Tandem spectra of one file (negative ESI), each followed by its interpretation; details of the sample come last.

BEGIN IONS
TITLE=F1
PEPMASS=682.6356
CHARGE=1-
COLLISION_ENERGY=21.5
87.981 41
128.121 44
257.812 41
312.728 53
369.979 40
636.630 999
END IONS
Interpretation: The ion is C42H84NO5-. Class: Sphingolipids. Confidence 0.99. Eluted at 24.4 min.
Peak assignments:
- 636.630 C41H82NO3- (CH2O2 lost)

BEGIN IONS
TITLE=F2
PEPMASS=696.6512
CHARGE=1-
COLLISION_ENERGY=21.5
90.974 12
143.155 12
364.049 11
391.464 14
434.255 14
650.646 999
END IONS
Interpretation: The ion is C43H86NO5-. Class: Sphingolipids. Confidence 0.99. Eluted at 25.1 min.
Peak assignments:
- 650.646 C42H84NO3- (CH2O2 lost)

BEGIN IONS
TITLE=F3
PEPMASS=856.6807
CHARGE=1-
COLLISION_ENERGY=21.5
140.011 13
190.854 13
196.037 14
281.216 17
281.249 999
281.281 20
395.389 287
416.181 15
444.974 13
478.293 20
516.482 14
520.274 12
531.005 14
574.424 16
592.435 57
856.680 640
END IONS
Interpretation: phosphatidylethanolamine; PE 18:1_26:0; C49H96NO8P; [M-H]-. Double-bond positions are not determined. Eluted at 25.9 min.
Peak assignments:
- 281.249 C18H33O2-
- 395.389 C26H51O2-
- 592.435 C31H63NO7P-
- 856.680 precursor

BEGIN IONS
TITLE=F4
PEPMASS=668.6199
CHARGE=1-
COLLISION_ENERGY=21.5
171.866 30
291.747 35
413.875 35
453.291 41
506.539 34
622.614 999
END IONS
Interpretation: The ion is C41H82NO5-. Class: Sphingolipids. Confidence 0.98. Eluted at 23.4 min.
Peak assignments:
- 622.614 C40H80NO3- (CH2O2 lost)

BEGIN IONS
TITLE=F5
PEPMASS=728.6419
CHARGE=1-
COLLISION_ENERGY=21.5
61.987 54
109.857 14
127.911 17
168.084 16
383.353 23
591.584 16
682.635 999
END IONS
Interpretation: The ion is C43H86NO7-. Class: Sphingolipids. Confidence 0.97. Eluted at 22.9 min.
Peak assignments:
- 682.635 C42H84NO5- (CH2O2 lost)

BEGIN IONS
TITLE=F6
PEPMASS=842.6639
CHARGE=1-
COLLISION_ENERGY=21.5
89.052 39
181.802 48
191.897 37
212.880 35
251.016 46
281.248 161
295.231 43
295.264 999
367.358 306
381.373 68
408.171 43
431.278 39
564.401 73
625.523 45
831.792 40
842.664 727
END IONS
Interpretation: Likely formula C48H94NO8P ([M-H]-, ion C48H93NO8P-). Class: Glycerophospholipids. Confidence 0.97. Eluted at 25.2 min.
Peak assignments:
- 281.248 C18H33O2-
- 295.264 C19H35O2-
- 367.358 C24H47O2-
- 381.373 C25H49O2-
- 842.664 precursor

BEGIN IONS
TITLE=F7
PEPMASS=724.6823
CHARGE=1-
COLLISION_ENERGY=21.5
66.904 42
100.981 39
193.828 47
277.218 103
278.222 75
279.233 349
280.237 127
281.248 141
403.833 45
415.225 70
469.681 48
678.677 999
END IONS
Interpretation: The ion is C45H90NO5-. Class: Sphingolipids. Confidence 0.99. Eluted at 26.2 min.
Peak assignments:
- 277.218 C18H29O2-
- 279.233 C18H31O2-
- 281.248 C18H33O2-
- 678.677 C44H88NO3- (CH2O2 lost)

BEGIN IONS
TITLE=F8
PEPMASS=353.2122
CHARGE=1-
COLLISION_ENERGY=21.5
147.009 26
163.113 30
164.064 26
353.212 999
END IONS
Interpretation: The ion is C23H29O3-. Confidence 0.98. Eluted at 20.4 min.
Peak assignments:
- 163.113 C11H15O-
- 164.064 C13H8-•
- 353.212 precursor

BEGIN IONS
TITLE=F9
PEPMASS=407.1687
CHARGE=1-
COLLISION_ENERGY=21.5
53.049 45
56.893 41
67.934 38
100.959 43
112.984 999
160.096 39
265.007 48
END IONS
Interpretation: No confident match or formula. Eluted at 25.4 min.

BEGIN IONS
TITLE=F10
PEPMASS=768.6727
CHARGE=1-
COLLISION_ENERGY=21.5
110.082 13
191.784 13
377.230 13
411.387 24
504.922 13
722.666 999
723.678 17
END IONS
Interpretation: The ion is C46H90NO7-. Class: Sphingolipids. Confidence 1.00. Eluted at 24.6 min.
Peak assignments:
- 722.666 C45H88NO5- (CH2O2 lost)

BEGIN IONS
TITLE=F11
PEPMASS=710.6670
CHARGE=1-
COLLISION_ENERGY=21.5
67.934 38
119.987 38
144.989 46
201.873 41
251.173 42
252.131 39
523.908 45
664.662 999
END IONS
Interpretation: The ion is C44H88NO5-. Class: Sphingolipids. Confidence 0.99. Eluted at 25.7 min.
Peak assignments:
- 664.662 C43H86NO3- (CH2O2 lost)

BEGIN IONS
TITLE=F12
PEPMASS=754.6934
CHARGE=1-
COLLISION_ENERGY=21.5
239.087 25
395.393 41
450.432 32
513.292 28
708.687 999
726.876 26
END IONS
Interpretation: The ion is C46H92NO6-. Class: Sphingolipids. Confidence 1.00. Eluted at 25.7 min.
Peak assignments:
- 708.687 C45H90NO4- (CH2O2 lost)

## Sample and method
Organism: Solanum lycopersicum
MS platform: Thermo Q Exactive Plus Orbitrap
Method: C30 reversed phase, negative mode
Strain: Moneymaker
Material: roots
Extract: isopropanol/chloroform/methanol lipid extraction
Treatment: hypoxia (48 h waterlogging)
Sample: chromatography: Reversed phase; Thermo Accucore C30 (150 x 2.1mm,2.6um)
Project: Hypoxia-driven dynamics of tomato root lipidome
